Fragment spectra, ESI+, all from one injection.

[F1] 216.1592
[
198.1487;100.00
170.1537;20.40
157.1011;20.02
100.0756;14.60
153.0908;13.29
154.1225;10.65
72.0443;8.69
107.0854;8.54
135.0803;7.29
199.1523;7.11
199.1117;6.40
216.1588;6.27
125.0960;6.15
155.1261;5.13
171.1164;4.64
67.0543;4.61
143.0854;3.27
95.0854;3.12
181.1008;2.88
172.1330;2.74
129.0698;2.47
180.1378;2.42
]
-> C11H22NO3+; most likely C11H21NO3 as [M+H]+. No structure assigned. (p = 0.75). Elutes at 3.6 min.
Chance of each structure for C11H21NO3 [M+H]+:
CN(C)C(=O)CCCCCCCC(=O)O (in silico): 0.19
not listed: 0.81
Annotated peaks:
67.0543: C5H7+
72.0443: C3H6NO+
100.0756: C5H10NO+
107.0854: C8H11+
125.0960: C8H13O+
135.0803: C9H11O+
153.0908: C9H13O2+
154.1225: C9H16NO+
170.1537: C10H20NO+
198.1487: C11H20NO2+
216.1588: C11H22NO3+ (precursor)

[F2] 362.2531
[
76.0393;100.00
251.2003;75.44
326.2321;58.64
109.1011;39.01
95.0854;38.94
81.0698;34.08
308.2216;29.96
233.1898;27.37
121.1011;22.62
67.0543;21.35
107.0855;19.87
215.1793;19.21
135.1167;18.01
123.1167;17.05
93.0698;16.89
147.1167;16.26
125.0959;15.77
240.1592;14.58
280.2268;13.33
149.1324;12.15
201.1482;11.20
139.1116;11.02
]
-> C18H36NO6+; most likely C18H35NO6 as [M+H]+. No structure assigned. Likely class: Carboxylic acids and derivatives. (p = 0.98). Elutes at 3.9 min.
Chance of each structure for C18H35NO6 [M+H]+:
O=C(O)CNC(=O)CCCCCCCC(O)C(O)CCCCCCO (in silico): 0.16
not listed: 0.84
Annotated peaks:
67.0543: C5H7+
76.0393: C2H6NO2+
81.0698: C6H9+
93.0698: C7H9+
95.0854: C7H11+
107.0855: C8H11+
109.1011: C8H13+
121.1011: C9H13+
123.1167: C9H15+
125.0959: C8H13O+
135.1167: C10H15+
139.1116: C9H15O+
147.1167: C11H15+
149.1324: C11H17+
201.1482: C11H21O3+
215.1793: C16H23+
233.1898: C16H25O+
251.2003: C16H27O2+
280.2268: C17H30NO2+
308.2216: C18H30NO3+
326.2321: C18H32NO4+

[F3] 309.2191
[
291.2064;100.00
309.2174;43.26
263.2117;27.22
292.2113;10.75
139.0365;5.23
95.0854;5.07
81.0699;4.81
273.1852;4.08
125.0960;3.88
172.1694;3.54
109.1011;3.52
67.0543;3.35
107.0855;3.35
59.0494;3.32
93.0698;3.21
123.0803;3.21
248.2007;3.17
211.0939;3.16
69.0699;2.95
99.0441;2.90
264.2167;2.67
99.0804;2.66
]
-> Not annotated. Elutes at 4.6 min.

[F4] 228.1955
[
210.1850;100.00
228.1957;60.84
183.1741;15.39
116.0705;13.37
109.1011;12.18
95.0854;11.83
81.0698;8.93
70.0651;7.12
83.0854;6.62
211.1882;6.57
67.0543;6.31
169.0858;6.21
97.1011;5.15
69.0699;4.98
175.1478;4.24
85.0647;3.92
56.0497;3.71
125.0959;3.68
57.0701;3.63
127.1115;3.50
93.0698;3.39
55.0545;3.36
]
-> Composition C13H26NO2+; not identified further. (p = 1.00). Elutes at 4.4 min.
Annotated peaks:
67.0543: C5H7+
69.0699: C5H9+
70.0651: C4H8N+
81.0698: C6H9+
83.0854: C6H11+
95.0854: C7H11+
97.1011: C7H13+
109.1011: C8H13+
116.0705: C5H10NO2+
175.1478: C13H19+
183.1741: C12H23O+
210.1850: C13H24NO+
228.1957: C13H26NO2+ (precursor)

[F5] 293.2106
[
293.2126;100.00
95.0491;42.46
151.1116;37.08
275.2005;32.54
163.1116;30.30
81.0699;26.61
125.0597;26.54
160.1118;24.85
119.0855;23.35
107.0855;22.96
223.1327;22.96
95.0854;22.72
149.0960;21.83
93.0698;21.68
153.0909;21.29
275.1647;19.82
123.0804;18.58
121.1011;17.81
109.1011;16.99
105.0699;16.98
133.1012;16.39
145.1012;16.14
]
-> Composition C18H29O3+; not identified further. (p = 1.00). Elutes at 4.6 min.
Annotated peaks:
81.0699: C6H9+
93.0698: C7H9+
95.0491: C6H7O+
95.0854: C7H11+
105.0699: C8H9+
107.0855: C8H11+
109.1011: C8H13+
119.0855: C9H11+
121.1011: C9H13+
123.0804: C8H11O+
125.0597: C7H9O2+
133.1012: C10H13+
145.1012: C11H13+
149.0960: C10H13O+
151.1116: C10H15O+
153.0909: C9H13O2+
163.1116: C11H15O+
223.1327: C13H19O3+
275.2005: C18H27O2+
293.2126: C18H29O3+ (precursor)

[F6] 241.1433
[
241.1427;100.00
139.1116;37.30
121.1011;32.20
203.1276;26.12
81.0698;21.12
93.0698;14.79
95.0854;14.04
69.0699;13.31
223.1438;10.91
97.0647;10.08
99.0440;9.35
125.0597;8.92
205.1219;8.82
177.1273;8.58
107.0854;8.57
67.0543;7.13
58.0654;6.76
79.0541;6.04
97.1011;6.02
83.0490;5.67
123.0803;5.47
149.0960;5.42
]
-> Composition C13H21O4+; not identified further. (p = 0.99). Elutes at 3.8 min.
Annotated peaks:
67.0543: C5H7+
69.0699: C5H9+
79.0541: C6H7+
81.0698: C6H9+
83.0490: C5H7O+
93.0698: C7H9+
95.0854: C7H11+
97.0647: C6H9O+
97.1011: C7H13+
99.0440: C5H7O2+
107.0854: C8H11+
121.1011: C9H13+
123.0803: C8H11O+
125.0597: C7H9O2+
139.1116: C9H15O+
149.0960: C10H13O+
177.1273: C12H17O+
203.1276: C10H19O4+
205.1219: C13H17O2+
241.1427: C13H21O4+ (precursor)

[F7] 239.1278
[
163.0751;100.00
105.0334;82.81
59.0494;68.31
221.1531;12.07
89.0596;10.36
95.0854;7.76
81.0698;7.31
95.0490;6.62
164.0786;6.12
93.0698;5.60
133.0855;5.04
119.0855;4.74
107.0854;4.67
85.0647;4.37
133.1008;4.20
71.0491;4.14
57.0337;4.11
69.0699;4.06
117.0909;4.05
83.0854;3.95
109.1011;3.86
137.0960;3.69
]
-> C13H19O4+; most likely C13H18O4 as [M+H]+. No structure assigned. Likely class: Benzene and substituted derivatives. (p = 0.98). Elutes at 4.5 min.
Chance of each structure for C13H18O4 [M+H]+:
1-(2-hydroxypropoxy)propan-2-yl benzoate, CC(O)COCC(C)OC(=O)c1ccccc1: 0.10
not listed: 0.90
Annotated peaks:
57.0337: C3H5O+
59.0494: C3H7O+
69.0699: C5H9+
71.0491: C4H7O+
81.0698: C6H9+
85.0647: C5H9O+
89.0596: C4H9O2+
93.0698: C7H9+
95.0490: C6H7O+
95.0854: C7H11+
105.0334: C7H5O+
107.0854: C8H11+
117.0909: C6H13O2+
119.0855: C9H11+
133.0855: C6H13O3+
133.1008: C10H13+
163.0751: C10H11O2+

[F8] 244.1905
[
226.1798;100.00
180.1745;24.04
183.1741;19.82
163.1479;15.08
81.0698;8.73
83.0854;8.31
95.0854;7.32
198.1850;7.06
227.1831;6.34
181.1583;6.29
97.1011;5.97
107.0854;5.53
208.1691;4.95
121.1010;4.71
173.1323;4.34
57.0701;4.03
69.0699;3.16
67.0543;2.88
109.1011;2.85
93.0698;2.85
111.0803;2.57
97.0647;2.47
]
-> Composition C13H26NO3+; not identified further. Likely class: Fatty Acyls. (p = 1.00). Elutes at 4.5 min.
Annotated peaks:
57.0701: C4H9+
81.0698: C6H9+
83.0854: C6H11+
95.0854: C7H11+
97.1011: C7H13+
107.0854: C8H11+
121.1010: C9H13+
163.1479: C12H19+
173.1323: C13H17+
180.1745: C12H22N+
181.1583: C12H21O+
183.1741: C12H23O+
198.1850: C12H24NO+
208.1691: C13H22NO+
226.1798: C13H24NO2+

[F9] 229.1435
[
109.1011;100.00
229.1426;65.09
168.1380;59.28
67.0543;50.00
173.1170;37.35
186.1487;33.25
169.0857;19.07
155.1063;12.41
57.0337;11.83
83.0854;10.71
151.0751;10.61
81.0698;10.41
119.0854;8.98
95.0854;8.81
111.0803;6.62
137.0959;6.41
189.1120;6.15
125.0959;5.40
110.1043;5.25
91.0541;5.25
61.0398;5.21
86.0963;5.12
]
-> C12H21O4+; most likely C12H20O4 as [M+H]+. No structure assigned. (p = 0.90). Elutes at 3.5 min.
Annotated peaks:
57.0337: C3H5O+
67.0543: C5H7+
81.0698: C6H9+
83.0854: C6H11+
91.0541: C7H7+
95.0854: C7H11+
109.1011: C8H13+
111.0803: C7H11O+
119.0854: C9H11+
125.0959: C8H13O+
137.0959: C9H13O+
151.0751: C9H11O2+
155.1063: C9H15O2+
169.0857: C9H13O3+
173.1170: C9H17O3+
189.1120: C9H17O4+
229.1426: C12H21O4+ (precursor)

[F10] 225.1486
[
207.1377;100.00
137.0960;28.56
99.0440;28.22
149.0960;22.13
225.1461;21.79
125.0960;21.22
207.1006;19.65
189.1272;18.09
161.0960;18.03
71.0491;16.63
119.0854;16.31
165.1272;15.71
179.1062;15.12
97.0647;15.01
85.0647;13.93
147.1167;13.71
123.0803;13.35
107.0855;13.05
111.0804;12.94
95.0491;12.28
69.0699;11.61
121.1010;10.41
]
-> C13H21O3+; most likely C13H20O3 as [M+H]+. No structure assigned. (p = 0.91). Elutes at 3.4 min.
Annotated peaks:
69.0699: C5H9+
71.0491: C4H7O+
85.0647: C5H9O+
95.0491: C6H7O+
97.0647: C6H9O+
99.0440: C5H7O2+
107.0855: C8H11+
111.0804: C7H11O+
119.0854: C9H11+
121.1010: C9H13+
123.0803: C8H11O+
125.0960: C8H13O+
137.0960: C9H13O+
147.1167: C11H15+
149.0960: C10H13O+
161.0960: C11H13O+
165.1272: C11H17O+
179.1062: C11H15O2+
189.1272: C13H17O+
207.1377: C13H19O2+
225.1461: C13H21O3+ (precursor)

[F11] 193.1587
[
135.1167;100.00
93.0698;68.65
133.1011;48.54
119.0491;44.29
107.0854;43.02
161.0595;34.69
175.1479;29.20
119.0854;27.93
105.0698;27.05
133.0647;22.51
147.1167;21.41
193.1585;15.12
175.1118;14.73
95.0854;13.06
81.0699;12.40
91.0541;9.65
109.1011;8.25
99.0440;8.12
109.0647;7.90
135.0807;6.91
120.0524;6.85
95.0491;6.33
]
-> Composition C13H21O+; not identified further. (p = 1.00). Elutes at 4.7 min.
Annotated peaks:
81.0699: C6H9+
91.0541: C7H7+
93.0698: C7H9+
95.0491: C6H7O+
95.0854: C7H11+
105.0698: C8H9+
107.0854: C8H11+
109.0647: C7H9O+
109.1011: C8H13+
119.0854: C9H11+
133.1011: C10H13+
135.0807: C9H11O+
135.1167: C10H15+
147.1167: C11H15+
175.1479: C13H19+
193.1585: C13H21O+ (precursor)

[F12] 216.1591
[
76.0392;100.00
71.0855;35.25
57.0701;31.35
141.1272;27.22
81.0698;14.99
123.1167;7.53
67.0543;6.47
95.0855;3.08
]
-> Composition C11H22NO3+; not identified further. (p = 1.00). Elutes at 4.7 min.
Annotated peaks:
57.0701: C4H9+
67.0543: C5H7+
71.0855: C5H11+
76.0392: C2H6NO2+
81.0698: C6H9+
123.1167: C9H15+
141.1272: C9H17O+

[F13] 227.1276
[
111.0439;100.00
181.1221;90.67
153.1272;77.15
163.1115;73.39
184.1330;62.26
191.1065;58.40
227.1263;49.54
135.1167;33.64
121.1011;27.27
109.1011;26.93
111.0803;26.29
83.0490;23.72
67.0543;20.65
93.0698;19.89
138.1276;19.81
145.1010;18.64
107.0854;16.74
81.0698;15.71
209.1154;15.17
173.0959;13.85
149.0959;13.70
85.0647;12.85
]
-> Composition C12H19O4+; not identified further. Possibly formed in the source. (p = 1.00). Elutes at 3.7 min.
Annotated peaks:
67.0543: C5H7+
81.0698: C6H9+
83.0490: C5H7O+
85.0647: C5H9O+
93.0698: C7H9+
107.0854: C8H11+
109.1011: C8H13+
111.0439: C6H7O2+
111.0803: C7H11O+
121.1011: C9H13+
135.1167: C10H15+
145.1010: C11H13+
149.0959: C10H13O+
153.1272: C10H17O+
163.1115: C11H15O+
173.0959: C12H13O+
181.1221: C11H17O2+
191.1065: C12H15O2+
227.1263: C12H19O4+ (precursor)

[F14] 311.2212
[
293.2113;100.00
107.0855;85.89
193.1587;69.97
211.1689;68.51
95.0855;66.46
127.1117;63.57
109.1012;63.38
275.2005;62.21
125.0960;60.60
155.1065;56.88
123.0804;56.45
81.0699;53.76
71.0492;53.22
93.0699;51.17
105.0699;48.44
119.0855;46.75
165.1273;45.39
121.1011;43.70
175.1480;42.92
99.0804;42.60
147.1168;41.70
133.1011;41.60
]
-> Composition C18H31O4+; not identified further. (p = 1.00). Elutes at 4.1 min.
Annotated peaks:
71.0492: C4H7O+
81.0699: C6H9+
93.0699: C7H9+
95.0855: C7H11+
99.0804: C6H11O+
105.0699: C8H9+
107.0855: C8H11+
109.1012: C8H13+
119.0855: C9H11+
121.1011: C9H13+
123.0804: C8H11O+
125.0960: C8H13O+
127.1117: C8H15O+
133.1011: C10H13+
147.1168: C11H15+
155.1065: C9H15O2+
165.1273: C11H17O+
175.1480: C13H19+
193.1587: C13H21O+
211.1689: C13H23O2+
275.2005: C18H27O2+
293.2113: C18H29O3+

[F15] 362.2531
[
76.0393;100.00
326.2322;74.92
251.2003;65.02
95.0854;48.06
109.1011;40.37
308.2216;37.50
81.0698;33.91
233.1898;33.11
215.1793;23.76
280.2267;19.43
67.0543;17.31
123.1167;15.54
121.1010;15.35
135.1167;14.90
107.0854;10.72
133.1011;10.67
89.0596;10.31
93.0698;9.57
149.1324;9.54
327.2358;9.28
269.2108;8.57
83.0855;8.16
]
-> C18H36NO6+; most likely C18H35NO6 as [M+H]+. No structure assigned. Likely class: Carboxylic acids and derivatives. (p = 0.99). Elutes at 3.6 min.
Chance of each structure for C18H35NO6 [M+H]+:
O=C(O)CNC(=O)CCCCCCCC(O)C(O)CCCCCCO (in silico): 0.16
not listed: 0.84
Annotated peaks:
67.0543: C5H7+
76.0393: C2H6NO2+
81.0698: C6H9+
83.0855: C6H11+
89.0596: C4H9O2+
93.0698: C7H9+
95.0854: C7H11+
107.0854: C8H11+
109.1011: C8H13+
121.1010: C9H13+
123.1167: C9H15+
133.1011: C10H13+
135.1167: C10H15+
149.1324: C11H17+
215.1793: C16H23+
233.1898: C16H25O+
251.2003: C16H27O2+
269.2108: C16H29O3+
280.2267: C17H30NO2+
308.2216: C18H30NO3+
326.2322: C18H32NO4+

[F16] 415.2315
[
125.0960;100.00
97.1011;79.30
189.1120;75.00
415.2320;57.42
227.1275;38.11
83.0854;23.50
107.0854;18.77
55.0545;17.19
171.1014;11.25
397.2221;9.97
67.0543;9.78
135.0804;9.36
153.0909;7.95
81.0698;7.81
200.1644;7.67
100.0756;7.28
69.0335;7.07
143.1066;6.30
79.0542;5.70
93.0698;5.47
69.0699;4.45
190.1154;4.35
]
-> Composition C21H35O8+; not identified further. (p = 0.94). Elutes at 4.8 min.
Annotated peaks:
55.0545: C4H7+
67.0543: C5H7+
69.0335: C4H5O+
69.0699: C5H9+
79.0542: C6H7+
81.0698: C6H9+
83.0854: C6H11+
93.0698: C7H9+
97.1011: C7H13+
107.0854: C8H11+
125.0960: C8H13O+
135.0804: C9H11O+
143.1066: C8H15O2+
153.0909: C9H13O2+
171.1014: C9H15O3+
189.1120: C9H17O4+
227.1275: C12H19O4+
397.2221: C21H33O7+
415.2320: C21H35O8+ (precursor)

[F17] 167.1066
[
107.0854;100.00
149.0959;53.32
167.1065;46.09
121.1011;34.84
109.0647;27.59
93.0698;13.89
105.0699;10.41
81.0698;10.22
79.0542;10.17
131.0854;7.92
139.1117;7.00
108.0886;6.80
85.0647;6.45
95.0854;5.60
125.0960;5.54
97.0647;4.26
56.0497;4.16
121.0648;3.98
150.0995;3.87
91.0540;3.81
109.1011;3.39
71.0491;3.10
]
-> Composition C10H15O2+; not identified further. (p = 1.00). Elutes at 3.5 min.
Annotated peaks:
79.0542: C6H7+
81.0698: C6H9+
85.0647: C5H9O+
93.0698: C7H9+
95.0854: C7H11+
97.0647: C6H9O+
105.0699: C8H9+
107.0854: C8H11+
109.0647: C7H9O+
121.1011: C9H13+
125.0960: C8H13O+
131.0854: C10H11+
139.1117: C9H15O+
149.0959: C10H13O+
167.1065: C10H15O2+ (precursor)

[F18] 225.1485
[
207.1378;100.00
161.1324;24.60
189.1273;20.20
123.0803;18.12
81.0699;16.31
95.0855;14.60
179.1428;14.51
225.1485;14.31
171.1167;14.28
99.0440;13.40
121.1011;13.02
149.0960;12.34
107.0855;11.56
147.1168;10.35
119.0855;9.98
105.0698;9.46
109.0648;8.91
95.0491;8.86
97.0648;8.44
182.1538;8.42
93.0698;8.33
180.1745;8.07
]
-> C13H21O3+; most likely C13H20O3 as [M+H]+. No structure assigned. (p = 0.72). Elutes at 4.3 min.
Annotated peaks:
81.0699: C6H9+
93.0698: C7H9+
95.0491: C6H7O+
95.0855: C7H11+
97.0648: C6H9O+
99.0440: C5H7O2+
105.0698: C8H9+
107.0855: C8H11+
109.0648: C7H9O+
119.0855: C9H11+
121.1011: C9H13+
123.0803: C8H11O+
147.1168: C11H15+
149.0960: C10H13O+
161.1324: C12H17+
171.1167: C13H15+
179.1428: C12H19O+
189.1273: C13H17O+
207.1378: C13H19O2+
225.1485: C13H21O3+ (precursor)

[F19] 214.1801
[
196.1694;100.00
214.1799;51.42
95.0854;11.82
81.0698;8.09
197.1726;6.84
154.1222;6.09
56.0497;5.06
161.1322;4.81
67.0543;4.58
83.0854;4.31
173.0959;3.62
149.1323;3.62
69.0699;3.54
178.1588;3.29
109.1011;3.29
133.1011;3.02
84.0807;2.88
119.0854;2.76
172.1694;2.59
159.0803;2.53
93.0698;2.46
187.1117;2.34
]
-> Composition C12H24NO2+; not identified further. (p = 1.00). Elutes at 4.1 min.
Annotated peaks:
56.0497: C3H6N+
67.0543: C5H7+
81.0698: C6H9+
83.0854: C6H11+
95.0854: C7H11+
154.1222: C9H16NO+
161.1322: C12H17+
196.1694: C12H22NO+
214.1799: C12H24NO2+ (precursor)

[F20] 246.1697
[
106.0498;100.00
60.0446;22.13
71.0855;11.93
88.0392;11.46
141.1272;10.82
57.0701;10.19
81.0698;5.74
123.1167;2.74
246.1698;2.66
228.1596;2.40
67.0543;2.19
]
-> Composition C12H24NO4+; not identified further. Likely class: Carboxylic acids and derivatives. (p = 1.00). Elutes at 4.5 min.
Annotated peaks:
57.0701: C4H9+
60.0446: C2H6NO+
71.0855: C5H11+
81.0698: C6H9+
88.0392: C3H6NO2+
106.0498: C3H8NO3+
141.1272: C9H17O+
246.1698: C12H24NO4+ (precursor)

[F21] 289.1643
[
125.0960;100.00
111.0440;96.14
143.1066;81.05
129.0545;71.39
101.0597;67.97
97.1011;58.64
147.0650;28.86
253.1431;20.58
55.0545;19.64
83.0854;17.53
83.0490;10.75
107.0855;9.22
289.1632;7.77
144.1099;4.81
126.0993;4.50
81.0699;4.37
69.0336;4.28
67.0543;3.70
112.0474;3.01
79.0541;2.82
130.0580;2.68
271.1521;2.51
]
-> Composition C14H25O6+; not identified further. (p = 0.99). Elutes at 4.4 min.
Annotated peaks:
55.0545: C4H7+
69.0336: C4H5O+
81.0699: C6H9+
83.0490: C5H7O+
83.0854: C6H11+
97.1011: C7H13+
101.0597: C5H9O2+
107.0855: C8H11+
111.0440: C6H7O2+
125.0960: C8H13O+
129.0545: C6H9O3+
143.1066: C8H15O2+
147.0650: C6H11O4+
253.1431: C14H21O4+
289.1632: C14H25O6+ (precursor)

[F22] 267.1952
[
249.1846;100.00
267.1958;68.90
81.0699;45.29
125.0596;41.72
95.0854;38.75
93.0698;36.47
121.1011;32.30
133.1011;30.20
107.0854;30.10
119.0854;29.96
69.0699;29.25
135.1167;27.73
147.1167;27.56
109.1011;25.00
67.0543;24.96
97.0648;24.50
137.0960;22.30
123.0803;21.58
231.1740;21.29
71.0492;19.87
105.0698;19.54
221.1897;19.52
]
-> C16H27O3+; most likely C16H26O3 as [M+H]+. No structure assigned. (p = 0.78). Elutes at 4.6 min.
Chance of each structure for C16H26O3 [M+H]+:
9-(5-propylfuran-2-yl)nonanoic acid, CCCc1ccc(CCCCCCCCC(=O)O)o1: 0.24
5-Butyl-2-furanoctanoic acid, CCCCc1ccc(CCCCCCCC(=O)O)o1: 0.13
not listed: 0.63
Annotated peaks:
67.0543: C5H7+
69.0699: C5H9+
71.0492: C4H7O+
81.0699: C6H9+
93.0698: C7H9+
95.0854: C7H11+
97.0648: C6H9O+
105.0698: C8H9+
107.0854: C8H11+
109.1011: C8H13+
119.0854: C9H11+
121.1011: C9H13+
123.0803: C8H11O+
125.0596: C7H9O2+
133.1011: C10H13+
135.1167: C10H15+
137.0960: C9H13O+
147.1167: C11H15+
221.1897: C15H25O+
231.1740: C16H23O+
249.1846: C16H25O2+
267.1958: C16H27O3+ (precursor)

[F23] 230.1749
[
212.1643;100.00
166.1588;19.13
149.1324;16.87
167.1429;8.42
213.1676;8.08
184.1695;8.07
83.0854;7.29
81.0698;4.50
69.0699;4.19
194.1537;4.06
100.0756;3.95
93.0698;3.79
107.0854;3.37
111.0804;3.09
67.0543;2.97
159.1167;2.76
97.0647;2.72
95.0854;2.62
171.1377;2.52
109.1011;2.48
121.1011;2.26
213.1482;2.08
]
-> C12H24NO3+; most likely C12H23NO3 as [M+H]+. No structure assigned. Likely class: Fatty Acyls. (p = 0.98). Elutes at 4.1 min.
Chance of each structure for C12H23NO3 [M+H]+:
12-amino-12-oxododecanoic acid, NC(=O)CCCCCCCCCCC(=O)O (in silico): 0.21
not listed: 0.79
Annotated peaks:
69.0699: C5H9+
81.0698: C6H9+
83.0854: C6H11+
149.1324: C11H17+
166.1588: C11H20N+
167.1429: C11H19O+
184.1695: C11H22NO+
194.1537: C12H20NO+
212.1643: C12H22NO2+

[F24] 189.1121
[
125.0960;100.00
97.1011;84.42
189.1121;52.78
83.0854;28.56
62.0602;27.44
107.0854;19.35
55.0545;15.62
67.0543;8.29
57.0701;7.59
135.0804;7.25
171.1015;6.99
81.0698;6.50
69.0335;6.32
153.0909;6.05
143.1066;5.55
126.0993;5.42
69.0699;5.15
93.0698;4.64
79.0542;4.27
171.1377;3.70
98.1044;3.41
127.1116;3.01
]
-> [M+H]+ of Azelaic acid (C9H16O4); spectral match. O=C(O)CCCCCCCC(=O)O Shorthand FA 9:1;O2. Isomers are not excluded. Class: Lipids and lipid-like molecules / Fatty Acyls. Elutes at 4.1 min.
Annotated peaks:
55.0545: C4H7+
67.0543: C5H7+
69.0335: C4H5O+
69.0699: C5H9+
79.0542: C6H7+
81.0698: C6H9+
83.0854: C6H11+
93.0698: C7H9+
97.1011: C7H13+
107.0854: C8H11+
125.0960: C8H13O+
135.0804: C9H11O+
143.1066: C8H15O2+
153.0909: C9H13O2+
171.1015: C9H15O3+
189.1121: C9H17O4+ (precursor)

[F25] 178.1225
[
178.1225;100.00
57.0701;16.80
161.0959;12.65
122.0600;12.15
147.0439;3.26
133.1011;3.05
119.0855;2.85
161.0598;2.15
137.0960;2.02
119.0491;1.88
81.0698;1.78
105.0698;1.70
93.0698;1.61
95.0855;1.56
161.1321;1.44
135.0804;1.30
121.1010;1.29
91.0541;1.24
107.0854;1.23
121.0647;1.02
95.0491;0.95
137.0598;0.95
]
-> C11H16NO+; most likely C11H15NO as [M+H]+. No structure assigned. (p = 0.97). Elutes at 4.5 min.
Chance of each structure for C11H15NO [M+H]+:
4-tert-butylbenzamide, CC(C)(C)c1ccc(C(N)=O)cc1: 0.19
4-tert-butyl-2-methanimidoylphenol, CC(C)(C)c1ccc(O)c(C=N)c1: 0.10
not listed: 0.71
Annotated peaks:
57.0701: C4H9+
81.0698: C6H9+
91.0541: C7H7+
93.0698: C7H9+
95.0491: C6H7O+
95.0855: C7H11+
105.0698: C8H9+
107.0854: C8H11+
119.0491: C8H7O+
119.0855: C9H11+
121.0647: C8H9O+
121.1010: C9H13+
122.0600: C7H8NO+
133.1011: C10H13+
135.0804: C9H11O+
137.0960: C9H13O+
161.0959: C11H13O+
178.1225: C11H16NO+ (precursor)

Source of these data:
Source given for the study: built environment
Acquired on: Q Exactive
Method: C18 positive ESI Q Exactive Plus
Material: metal surface swab
Surface location: door_handle_lab
Setting: research building
Extract: 50% ethanol
Title: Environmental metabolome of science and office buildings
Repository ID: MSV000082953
